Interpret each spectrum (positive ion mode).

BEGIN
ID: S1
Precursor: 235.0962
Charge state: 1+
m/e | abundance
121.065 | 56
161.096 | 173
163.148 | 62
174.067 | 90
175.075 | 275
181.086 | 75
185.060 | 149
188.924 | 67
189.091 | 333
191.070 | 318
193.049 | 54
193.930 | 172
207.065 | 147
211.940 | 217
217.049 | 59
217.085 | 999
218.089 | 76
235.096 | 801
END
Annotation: Ion C13H15O4+, likely [M+H]+ of C13H14O4; structure open. tR 20 s.
Assigned peaks: 235.096 C13H15O4+ precursor | 217.085 C13H13O3+ | 207.065 C11H11O4+ | 193.049 C10H9O4+ | 191.070 C11H11O3+ | 189.091 C12H13O2+ | 185.060 C12H9O2+ | 181.086 C10H13O3+ | 175.075 C11H11O2+ | 161.096 C11H13O+ | 121.065 C8H9O+

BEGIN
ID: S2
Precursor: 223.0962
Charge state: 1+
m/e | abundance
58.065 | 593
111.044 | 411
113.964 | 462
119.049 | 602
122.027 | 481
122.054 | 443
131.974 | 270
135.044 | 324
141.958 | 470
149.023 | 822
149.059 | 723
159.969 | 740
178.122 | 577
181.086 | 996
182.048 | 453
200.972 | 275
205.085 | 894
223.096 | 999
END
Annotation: Ion C12H15O4+, likely [M+H]+ of C12H14O4; structure open. tR 22 s.
Assigned peaks: 223.096 C12H15O4+ precursor | 205.085 C12H13O3+ | 181.086 C10H13O3+ | 149.059 C9H9O2+ | 149.023 C8H5O3+ | 135.044 C8H7O2+ | 119.049 C8H7O+ | 111.044 C6H7O2+

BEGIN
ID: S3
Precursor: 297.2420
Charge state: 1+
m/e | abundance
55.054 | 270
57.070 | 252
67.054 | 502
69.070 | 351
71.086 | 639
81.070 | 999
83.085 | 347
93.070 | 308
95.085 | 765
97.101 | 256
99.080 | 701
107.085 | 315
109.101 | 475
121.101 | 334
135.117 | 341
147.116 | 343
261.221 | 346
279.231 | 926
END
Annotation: Ion formula C18H33O3+; adduct and structure open. tR 22 s.
Assigned peaks: 279.231 C18H31O2+ | 261.221 C18H29O+ | 147.116 C11H15+ | 135.117 C10H15+ | 121.101 C9H13+ | 109.101 C8H13+ | 107.085 C8H11+ | 99.080 C6H11O+ | 97.101 C7H13+ | 95.085 C7H11+ | 93.070 C7H9+ | 83.085 C6H11+ | 81.070 C6H9+ | 71.086 C5H11+ | 69.070 C5H9+ | 67.054 C5H7+ | 57.070 C4H9+ | 55.054 C4H7+

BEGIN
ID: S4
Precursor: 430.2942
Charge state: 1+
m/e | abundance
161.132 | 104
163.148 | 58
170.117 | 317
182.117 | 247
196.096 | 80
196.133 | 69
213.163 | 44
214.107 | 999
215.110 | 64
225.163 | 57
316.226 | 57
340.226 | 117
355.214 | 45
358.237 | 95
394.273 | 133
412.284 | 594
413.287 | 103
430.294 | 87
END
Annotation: [M+H]+ of C26H39NO4; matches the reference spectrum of CCC(C)c1c(O)c(C(=O)C2C3C(C)CC(C)CC3C=CC2C2(C)OC2C)c(O)n1C. tR 24 s.
Assigned peaks: 430.294 C26H40NO4+ precursor | 412.284 C26H38NO3+ | 394.273 C26H36NO2+ | 358.237 C22H32NO3+ | 340.226 C22H30NO2+ | 316.226 C20H30NO2+ | 225.163 C17H21+ | 214.107 C10H16NO4+ | 213.163 C16H21+ | 196.133 C11H18NO2+ | 196.096 C10H14NO3+ | 182.117 C10H16NO2+ | 170.117 C9H16NO2+ | 163.148 C12H19+ | 161.132 C12H17+

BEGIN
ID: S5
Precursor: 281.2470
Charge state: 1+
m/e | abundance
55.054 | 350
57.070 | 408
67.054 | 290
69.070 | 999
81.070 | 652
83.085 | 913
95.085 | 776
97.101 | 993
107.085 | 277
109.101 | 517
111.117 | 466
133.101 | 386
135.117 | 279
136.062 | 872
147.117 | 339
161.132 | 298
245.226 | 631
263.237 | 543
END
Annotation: C18H32O2, [M+H]+: FA 18:2 or an isomer (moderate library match). tR 24 s.
Assigned peaks: 263.237 C18H31O+ | 245.226 C18H29+ | 147.117 C11H15+ | 135.117 C10H15+ | 133.101 C10H13+ | 111.117 C8H15+ | 109.101 C8H13+ | 107.085 C8H11+ | 97.101 C7H13+ | 95.085 C7H11+ | 83.085 C6H11+ | 81.070 C6H9+ | 69.070 C5H9+ | 67.054 C5H7+ | 57.070 C4H9+

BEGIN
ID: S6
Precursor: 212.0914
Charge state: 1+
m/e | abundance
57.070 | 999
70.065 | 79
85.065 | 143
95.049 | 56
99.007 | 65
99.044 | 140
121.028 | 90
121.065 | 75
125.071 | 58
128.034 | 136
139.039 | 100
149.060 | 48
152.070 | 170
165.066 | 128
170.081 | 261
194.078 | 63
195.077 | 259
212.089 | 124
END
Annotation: Ion formula C10H14NO4+; adduct and structure open. tR 25 s.
Assigned peaks: 212.089 C10H14NO4+ precursor | 170.081 C8H12NO3+ | 152.070 C8H10NO2+ | 149.060 C9H9O2+ | 139.039 C7H7O3+ | 128.034 C5H6NO3+ | 121.065 C8H9O+ | 121.028 C7H5O2+ | 99.044 C5H7O2+ | 99.007 C4H3O3+ | 95.049 C6H7O+ | 85.065 C5H9O+ | 70.065 C4H8N+ | 57.070 C4H9+

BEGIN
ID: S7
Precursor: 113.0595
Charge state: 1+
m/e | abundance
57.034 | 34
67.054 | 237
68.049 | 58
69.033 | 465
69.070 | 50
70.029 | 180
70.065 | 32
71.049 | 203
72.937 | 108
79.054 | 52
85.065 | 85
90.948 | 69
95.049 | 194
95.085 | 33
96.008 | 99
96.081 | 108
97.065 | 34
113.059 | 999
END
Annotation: Ion formula C6H9O2+; adduct and structure open. tR 25 s.
Possible structures for C6H10O3 [M+H-H2O]+ (probability): (Hydroxyethyl)methacrylate, C=C(C)C(=O)OCCO, p=14% | not listed, p=86%
Assigned peaks: 113.059 C6H9O2+ precursor | 95.049 C6H7O+ | 85.065 C5H9O+ | 71.049 C4H7O+ | 69.070 C5H9+ | 69.033 C4H5O+ | 67.054 C5H7+ | 57.034 C3H5O+

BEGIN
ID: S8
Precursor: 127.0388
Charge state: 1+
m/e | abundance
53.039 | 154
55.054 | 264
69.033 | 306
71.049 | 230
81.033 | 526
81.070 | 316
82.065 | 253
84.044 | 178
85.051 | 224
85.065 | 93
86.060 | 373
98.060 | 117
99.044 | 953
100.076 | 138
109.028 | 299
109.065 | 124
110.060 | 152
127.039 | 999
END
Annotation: Ion formula C6H7O3+; adduct and structure open. tR 26 s.
Assigned peaks: 127.039 C6H7O3+ precursor | 109.028 C6H5O2+ | 99.044 C5H7O2+ | 81.033 C5H5O+ | 71.049 C4H7O+ | 69.033 C4H5O+ | 55.054 C4H7+ | 53.039 C4H5+

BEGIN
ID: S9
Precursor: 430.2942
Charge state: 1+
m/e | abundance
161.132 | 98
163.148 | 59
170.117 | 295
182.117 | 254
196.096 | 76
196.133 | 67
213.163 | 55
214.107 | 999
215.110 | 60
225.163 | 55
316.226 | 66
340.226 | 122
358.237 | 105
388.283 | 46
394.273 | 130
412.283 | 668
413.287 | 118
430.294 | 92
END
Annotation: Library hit: CCC(C)c1c(O)c(C(=O)C2C3C(C)CC(C)CC3C=CC2C2(C)OC2C)c(O)n1C; C26H39NO4; [M+H]+. Regioisomers cannot be ruled out by MS2. tR 35 s.
Assigned peaks: 430.294 C26H40NO4+ precursor | 412.283 C26H38NO3+ | 394.273 C26H36NO2+ | 388.283 C24H38NO3+ | 358.237 C22H32NO3+ | 340.226 C22H30NO2+ | 316.226 C20H30NO2+ | 225.163 C17H21+ | 214.107 C10H16NO4+ | 213.163 C16H21+ | 196.133 C11H18NO2+ | 196.096 C10H14NO3+ | 182.117 C10H16NO2+ | 170.117 C9H16NO2+ | 163.148 C12H19+ | 161.132 C12H17+

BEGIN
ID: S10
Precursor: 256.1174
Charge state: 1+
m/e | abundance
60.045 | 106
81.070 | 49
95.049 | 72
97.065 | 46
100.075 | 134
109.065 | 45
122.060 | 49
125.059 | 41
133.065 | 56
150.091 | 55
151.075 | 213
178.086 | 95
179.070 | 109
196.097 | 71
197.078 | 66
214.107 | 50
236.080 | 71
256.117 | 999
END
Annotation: Ion formula C12H18NO5+; adduct and structure open. tR 36 s.
Assigned peaks: 256.117 C12H18NO5+ precursor | 214.107 C10H16NO4+ | 196.097 C10H14NO3+ | 179.070 C10H11O3+ | 178.086 C10H12NO2+ | 151.075 C9H11O2+ | 150.091 C9H12NO+ | 133.065 C9H9O+ | 125.059 C7H9O2+ | 122.060 C7H8NO+ | 109.065 C7H9O+ | 100.075 C5H10NO+ | 97.065 C6H9O+ | 95.049 C6H7O+ | 81.070 C6H9+ | 60.045 C2H6NO+

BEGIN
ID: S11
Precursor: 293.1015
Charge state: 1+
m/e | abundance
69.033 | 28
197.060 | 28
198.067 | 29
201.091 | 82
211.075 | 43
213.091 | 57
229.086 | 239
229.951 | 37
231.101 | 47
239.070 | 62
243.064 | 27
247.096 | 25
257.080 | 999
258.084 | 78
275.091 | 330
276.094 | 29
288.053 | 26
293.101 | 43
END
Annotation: Tentative: Altenuene (C15H16O6, [M+H]+), COc1cc(O)c2c(c1)C1=CC(O)C(O)CC1(C)OC2=O, or a close isomer. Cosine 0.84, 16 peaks. tR 43 s.
Assigned peaks: 293.101 C15H17O6+ precursor | 275.091 C15H15O5+ | 257.080 C15H13O4+ | 239.070 C15H11O3+ | 231.101 C14H15O3+ | 229.086 C14H13O3+ | 213.091 C14H13O2+ | 211.075 C14H11O2+ | 201.091 C13H13O2+ | 197.060 C13H9O2+ | 69.033 C4H5O+

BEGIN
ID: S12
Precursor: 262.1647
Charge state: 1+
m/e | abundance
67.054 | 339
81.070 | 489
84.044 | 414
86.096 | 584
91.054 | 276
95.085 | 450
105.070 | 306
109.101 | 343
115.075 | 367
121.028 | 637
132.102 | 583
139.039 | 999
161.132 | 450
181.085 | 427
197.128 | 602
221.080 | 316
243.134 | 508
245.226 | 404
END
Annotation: Ion formula C12H24NO5+; adduct and structure open. Another ion of the same compound would help confirm this. tR 44 s.
Assigned peaks: 181.085 C10H13O3+ | 139.039 C7H7O3+ | 132.102 C6H14NO2+ | 121.028 C7H5O2+ | 115.075 C6H11O2+ | 109.101 C8H13+ | 105.070 C8H9+ | 95.085 C7H11+ | 91.054 C7H7+ | 86.096 C5H12N+ | 84.044 C4H6NO+ | 81.070 C6H9+ | 67.054 C5H7+

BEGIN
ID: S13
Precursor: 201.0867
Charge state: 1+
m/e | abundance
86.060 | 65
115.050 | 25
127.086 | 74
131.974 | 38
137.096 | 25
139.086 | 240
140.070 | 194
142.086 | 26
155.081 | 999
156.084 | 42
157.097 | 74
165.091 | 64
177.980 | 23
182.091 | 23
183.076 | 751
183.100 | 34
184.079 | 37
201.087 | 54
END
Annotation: Ion C8H13N2O4+, likely [M+H]+ of C8H12N2O4; structure open. tR 45 s.
Assigned peaks: 201.087 C8H13N2O4+ precursor | 183.076 C8H11N2O3+ | 157.097 C7H13N2O2+ | 155.081 C7H11N2O2+ | 140.070 C7H10NO2+ | 139.086 C7H11N2O+ | 127.086 C6H11N2O+ | 86.060 C4H8NO+

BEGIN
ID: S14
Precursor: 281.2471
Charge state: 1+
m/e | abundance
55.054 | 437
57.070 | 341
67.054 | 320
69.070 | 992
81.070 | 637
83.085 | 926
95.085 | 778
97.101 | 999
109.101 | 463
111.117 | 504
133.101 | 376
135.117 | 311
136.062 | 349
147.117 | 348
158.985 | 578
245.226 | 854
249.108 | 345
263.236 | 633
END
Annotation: Ion formula C18H33O2+; adduct and structure open. tR 46 s.
Assigned peaks: 263.236 C18H31O+ | 245.226 C18H29+ | 147.117 C11H15+ | 135.117 C10H15+ | 133.101 C10H13+ | 111.117 C8H15+ | 109.101 C8H13+ | 97.101 C7H13+ | 95.085 C7H11+ | 83.085 C6H11+ | 81.070 C6H9+ | 69.070 C5H9+ | 67.054 C5H7+ | 57.070 C4H9+ | 55.054 C4H7+

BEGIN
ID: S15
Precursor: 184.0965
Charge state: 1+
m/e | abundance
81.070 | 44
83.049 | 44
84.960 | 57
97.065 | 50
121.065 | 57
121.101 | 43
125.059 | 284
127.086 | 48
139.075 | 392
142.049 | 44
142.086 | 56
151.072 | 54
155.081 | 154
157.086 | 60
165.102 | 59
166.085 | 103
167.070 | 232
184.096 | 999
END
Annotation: Ion formula C9H14NO3+; adduct and structure open. tR 47 s.
Assigned peaks: 184.096 C9H14NO3+ precursor | 167.070 C9H11O3+ | 166.085 C9H12NO2+ | 157.086 C8H13O3+ | 142.086 C7H12NO2+ | 142.049 C6H8NO3+ | 139.075 C8H11O2+ | 125.059 C7H9O2+ | 121.065 C8H9O+ | 97.065 C6H9O+ | 83.049 C5H7O+ | 81.070 C6H9+

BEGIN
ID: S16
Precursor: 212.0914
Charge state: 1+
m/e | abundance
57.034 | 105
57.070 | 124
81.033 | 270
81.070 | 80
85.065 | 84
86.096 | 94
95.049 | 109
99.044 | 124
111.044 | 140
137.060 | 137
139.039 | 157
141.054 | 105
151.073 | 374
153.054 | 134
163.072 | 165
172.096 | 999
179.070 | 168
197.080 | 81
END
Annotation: Ion formula C10H14NO4+; adduct and structure open. tR 47 s.
Assigned peaks: 153.054 C8H9O3+ | 141.054 C7H9O3+ | 139.039 C7H7O3+ | 137.060 C8H9O2+ | 111.044 C6H7O2+ | 99.044 C5H7O2+ | 95.049 C6H7O+ | 85.065 C5H9O+ | 81.070 C6H9+ | 81.033 C5H5O+ | 57.070 C4H9+ | 57.034 C3H5O+

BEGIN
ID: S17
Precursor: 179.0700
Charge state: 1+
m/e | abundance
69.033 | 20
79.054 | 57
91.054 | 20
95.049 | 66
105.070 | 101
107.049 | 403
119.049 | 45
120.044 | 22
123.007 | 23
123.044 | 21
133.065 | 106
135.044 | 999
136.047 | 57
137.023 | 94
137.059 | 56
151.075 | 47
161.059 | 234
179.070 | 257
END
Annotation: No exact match. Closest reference: Vanylglycol, COc1cc(C(O)CO)ccc1O ([M+H-H2O]+ 167.0703), shifted by +12.0000 (+C). That gives C10H11O3+. The link is tentative. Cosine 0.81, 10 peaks. Co-elutes with S16, which gives this ion as a fragment: possibly formed in the source. tR 48 s.
Assigned peaks: 179.070 C10H11O3+ precursor | 161.059 C10H9O2+ | 137.059 C8H9O2+ | 135.044 C8H7O2+ | 133.065 C9H9O+ | 123.044 C7H7O2+ | 119.049 C8H7O+ | 107.049 C7H7O+ | 95.049 C6H7O+ | 91.054 C7H7+ | 79.054 C6H7+

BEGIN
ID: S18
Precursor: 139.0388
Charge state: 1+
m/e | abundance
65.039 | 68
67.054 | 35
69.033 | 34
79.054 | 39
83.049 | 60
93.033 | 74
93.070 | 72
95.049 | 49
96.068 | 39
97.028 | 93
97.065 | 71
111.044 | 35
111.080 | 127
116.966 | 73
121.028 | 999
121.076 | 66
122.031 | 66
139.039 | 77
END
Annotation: Ion formula C7H7O3+; adduct and structure open. Possibly formed in the source. tR 49 s.
Assigned peaks: 139.039 C7H7O3+ precursor | 121.028 C7H5O2+ | 97.028 C5H5O2+ | 95.049 C6H7O+ | 93.033 C6H5O+ | 83.049 C5H7O+ | 65.039 C5H5+

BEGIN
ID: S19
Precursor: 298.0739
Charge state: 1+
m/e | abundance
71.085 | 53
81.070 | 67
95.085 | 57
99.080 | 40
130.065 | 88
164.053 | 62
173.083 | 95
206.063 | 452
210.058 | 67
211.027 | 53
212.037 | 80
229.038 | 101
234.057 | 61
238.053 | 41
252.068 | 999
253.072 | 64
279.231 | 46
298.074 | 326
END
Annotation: Ion C13H16NO5S+, likely [M+H]+ of C13H15NO5S; structure open. tR 50 s.
Assigned peaks: 298.074 C13H16NO5S+ precursor | 252.068 C12H14NO3S+ | 238.053 C11H12NO3S+ | 234.057 C12H12NO2S+ | 212.037 C9H10NO3S+ | 210.058 C10H12NO2S+ | 206.063 C11H12NOS+ | 164.053 C9H10NS+ | 130.065 C9H8N+ | 99.080 C6H11O+ | 95.085 C7H11+ | 81.070 C6H9+ | 71.085 C5H11+

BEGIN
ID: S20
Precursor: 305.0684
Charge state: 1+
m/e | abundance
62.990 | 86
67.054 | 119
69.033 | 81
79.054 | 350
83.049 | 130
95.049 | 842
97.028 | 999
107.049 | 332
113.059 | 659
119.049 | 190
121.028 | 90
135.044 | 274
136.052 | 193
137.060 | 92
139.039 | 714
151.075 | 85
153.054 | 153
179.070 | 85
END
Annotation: Ion C12H17O7S+, likely [M+H]+ of C12H16O7S; structure open. Another ion of the same compound would help confirm this. tR 51 s.
Assigned peaks: 179.070 C10H11O3+ | 153.054 C8H9O3+ | 151.075 C9H11O2+ | 139.039 C7H7O3+ | 137.060 C8H9O2+ | 136.052 C8H8O2+• | 135.044 C8H7O2+ | 121.028 C7H5O2+ | 119.049 C8H7O+ | 113.059 C6H9O2+ | 107.049 C7H7O+ | 97.028 C5H5O2+ | 95.049 C6H7O+ | 83.049 C5H7O+ | 79.054 C6H7+ | 69.033 C4H5O+ | 67.054 C5H7+ | 62.990 CH3OS+

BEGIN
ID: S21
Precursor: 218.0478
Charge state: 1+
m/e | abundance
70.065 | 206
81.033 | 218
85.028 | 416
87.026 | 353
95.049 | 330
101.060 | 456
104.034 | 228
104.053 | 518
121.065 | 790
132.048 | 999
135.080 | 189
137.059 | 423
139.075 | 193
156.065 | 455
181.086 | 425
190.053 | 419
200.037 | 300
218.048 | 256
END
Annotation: Ion C8H12NO4S+, likely [M+H]+ of C8H11NO4S; structure open. tR 52 s.
Assigned peaks: 218.048 C8H12NO4S+ precursor | 200.037 C8H10NO3S+ | 190.053 C7H12NO3S+ | 156.065 C7H10NO3+ | 139.075 C8H11O2+ | 137.059 C8H9O2+ | 132.048 C5H10NOS+ | 121.065 C8H9O+ | 104.053 C4H10NS+ | 104.034 C3H6NO3+ | 101.060 C5H9O2+ | 95.049 C6H7O+ | 87.026 C4H7S+ | 85.028 C4H5O2+ | 81.033 C5H5O+ | 70.065 C4H8N+

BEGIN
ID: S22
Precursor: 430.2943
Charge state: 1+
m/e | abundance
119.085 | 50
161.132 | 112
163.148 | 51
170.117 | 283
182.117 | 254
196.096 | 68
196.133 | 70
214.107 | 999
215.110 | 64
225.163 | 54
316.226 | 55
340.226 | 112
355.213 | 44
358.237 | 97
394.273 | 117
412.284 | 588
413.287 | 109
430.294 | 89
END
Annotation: C26H39NO4, [M+H]+, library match (level 2). SMILES CCC(C)c1c(O)c(C(=O)C2C3C(C)CC(C)CC3C=CC2C2(C)OC2C)c(O)n1C No standard was run, so an isomer is possible. tR 56 s.
Assigned peaks: 430.294 C26H40NO4+ precursor | 412.284 C26H38NO3+ | 394.273 C26H36NO2+ | 358.237 C22H32NO3+ | 340.226 C22H30NO2+ | 316.226 C20H30NO2+ | 225.163 C17H21+ | 214.107 C10H16NO4+ | 196.133 C11H18NO2+ | 196.096 C10H14NO3+ | 182.117 C10H16NO2+ | 170.117 C9H16NO2+ | 163.148 C12H19+ | 161.132 C12H17+ | 119.085 C9H11+

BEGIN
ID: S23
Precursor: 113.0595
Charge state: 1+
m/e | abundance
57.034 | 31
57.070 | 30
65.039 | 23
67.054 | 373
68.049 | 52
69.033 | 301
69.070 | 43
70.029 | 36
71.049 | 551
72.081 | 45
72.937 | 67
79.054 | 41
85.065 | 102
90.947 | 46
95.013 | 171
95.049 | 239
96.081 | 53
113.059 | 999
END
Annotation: Ion formula C6H9O2+; adduct and structure open. tR 57 s.
Assigned peaks: 113.059 C6H9O2+ precursor | 95.049 C6H7O+ | 85.065 C5H9O+ | 71.049 C4H7O+ | 69.070 C5H9+ | 69.033 C4H5O+ | 67.054 C5H7+ | 65.039 C5H5+ | 57.070 C4H9+ | 57.034 C3H5O+

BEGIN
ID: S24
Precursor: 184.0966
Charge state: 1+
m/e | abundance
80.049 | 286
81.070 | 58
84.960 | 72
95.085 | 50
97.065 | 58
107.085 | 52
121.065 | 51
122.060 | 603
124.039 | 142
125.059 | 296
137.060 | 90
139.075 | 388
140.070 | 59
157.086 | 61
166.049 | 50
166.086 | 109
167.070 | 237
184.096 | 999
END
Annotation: Ion formula C9H14NO3+; adduct and structure open. tR 58 s.
Assigned peaks: 184.096 C9H14NO3+ precursor | 167.070 C9H11O3+ | 166.086 C9H12NO2+ | 157.086 C8H13O3+ | 140.070 C7H10NO2+ | 139.075 C8H11O2+ | 137.060 C8H9O2+ | 125.059 C7H9O2+ | 124.039 C6H6NO2+ | 122.060 C7H8NO+ | 121.065 C8H9O+ | 107.085 C8H11+ | 97.065 C6H9O+ | 95.085 C7H11+ | 81.070 C6H9+ | 80.049 C5H6N+

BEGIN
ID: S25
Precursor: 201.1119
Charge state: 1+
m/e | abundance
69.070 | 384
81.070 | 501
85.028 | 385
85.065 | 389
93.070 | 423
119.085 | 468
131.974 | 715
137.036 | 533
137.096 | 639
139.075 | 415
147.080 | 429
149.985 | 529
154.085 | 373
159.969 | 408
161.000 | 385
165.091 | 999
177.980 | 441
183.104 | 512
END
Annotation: Ion formula C10H17O4+; adduct and structure open. tR 59 s.
Assigned peaks: 165.091 C10H13O2+ | 147.080 C10H11O+ | 139.075 C8H11O2+ | 137.096 C9H13O+ | 119.085 C9H11+ | 93.070 C7H9+ | 85.065 C5H9O+ | 85.028 C4H5O2+ | 81.070 C6H9+ | 69.070 C5H9+

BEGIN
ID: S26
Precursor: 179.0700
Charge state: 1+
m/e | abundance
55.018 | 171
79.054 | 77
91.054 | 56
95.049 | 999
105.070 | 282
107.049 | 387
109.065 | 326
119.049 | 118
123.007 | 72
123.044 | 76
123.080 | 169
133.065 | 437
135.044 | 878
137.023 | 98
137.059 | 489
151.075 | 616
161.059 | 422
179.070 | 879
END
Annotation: Ion formula C10H11O3+; adduct and structure open. tR 60 s.
Assigned peaks: 179.070 C10H11O3+ precursor | 161.059 C10H9O2+ | 151.075 C9H11O2+ | 137.059 C8H9O2+ | 137.023 C7H5O3+ | 135.044 C8H7O2+ | 133.065 C9H9O+ | 123.080 C8H11O+ | 123.044 C7H7O2+ | 119.049 C8H7O+ | 109.065 C7H9O+ | 107.049 C7H7O+ | 105.070 C8H9+ | 95.049 C6H7O+ | 91.054 C7H7+ | 79.054 C6H7+ | 55.018 C3H3O+

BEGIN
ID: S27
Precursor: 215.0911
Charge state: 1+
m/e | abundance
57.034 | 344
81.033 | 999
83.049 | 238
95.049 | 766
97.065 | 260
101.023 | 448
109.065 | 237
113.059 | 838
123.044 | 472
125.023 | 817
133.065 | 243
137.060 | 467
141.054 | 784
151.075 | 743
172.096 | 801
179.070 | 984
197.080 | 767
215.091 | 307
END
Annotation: Ion C10H15O5+, likely [M+H]+ of C10H14O5; structure open. tR 60 s.
Assigned peaks: 215.091 C10H15O5+ precursor | 197.080 C10H13O4+ | 179.070 C10H11O3+ | 151.075 C9H11O2+ | 141.054 C7H9O3+ | 137.060 C8H9O2+ | 133.065 C9H9O+ | 125.023 C6H5O3+ | 123.044 C7H7O2+ | 113.059 C6H9O2+ | 109.065 C7H9O+ | 101.023 C4H5O3+ | 97.065 C6H9O+ | 95.049 C6H7O+ | 83.049 C5H7O+ | 81.033 C5H5O+ | 57.034 C3H5O+

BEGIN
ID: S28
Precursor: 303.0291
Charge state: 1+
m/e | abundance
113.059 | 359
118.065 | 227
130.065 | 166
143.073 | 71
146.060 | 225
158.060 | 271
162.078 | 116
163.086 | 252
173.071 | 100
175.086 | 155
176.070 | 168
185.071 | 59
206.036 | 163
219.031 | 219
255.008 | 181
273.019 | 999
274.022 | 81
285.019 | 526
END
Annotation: Ion C12H13Cl2N2O3+, likely [M+H]+ of C12H12Cl2N2O3; structure open. tR 60 s.
Assigned peaks: 285.019 C12H11Cl2N2O2+ | 273.019 C11H11Cl2N2O2+ | 255.008 C11H9Cl2N2O+ | 219.031 C11H8ClN2O+ | 206.036 C11H9ClNO+ | 185.071 C11H9N2O+ | 176.070 C10H10NO2+ | 175.086 C10H11N2O+ | 173.071 C10H9N2O+ | 163.086 C9H11N2O+ | 162.078 C9H10N2O+• | 158.060 C10H8NO+ | 146.060 C9H8NO+ | 130.065 C9H8N+ | 118.065 C8H8N+ | 113.059 C6H9O2+

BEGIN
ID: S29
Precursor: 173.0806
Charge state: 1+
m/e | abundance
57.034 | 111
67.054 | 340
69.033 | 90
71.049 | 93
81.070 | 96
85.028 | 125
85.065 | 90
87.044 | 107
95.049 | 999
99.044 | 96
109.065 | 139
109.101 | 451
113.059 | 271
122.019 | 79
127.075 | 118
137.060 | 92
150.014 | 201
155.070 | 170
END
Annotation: Ion formula C8H13O4+; adduct and structure open. tR 61 s.
Assigned peaks: 155.070 C8H11O3+ | 137.060 C8H9O2+ | 127.075 C7H11O2+ | 113.059 C6H9O2+ | 109.065 C7H9O+ | 99.044 C5H7O2+ | 95.049 C6H7O+ | 87.044 C4H7O2+ | 85.065 C5H9O+ | 85.028 C4H5O2+ | 81.070 C6H9+ | 71.049 C4H7O+ | 69.033 C4H5O+ | 67.054 C5H7+ | 57.034 C3H5O+

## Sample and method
Organism: Alternaria
Mass spectrometer: Q Exactive
Method: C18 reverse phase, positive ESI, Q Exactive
Extract: ethyl acetate
Time: 3 weeks
Material: fungal culture extract
Data set: Chemical and Genetic Fungal Diversity
Repository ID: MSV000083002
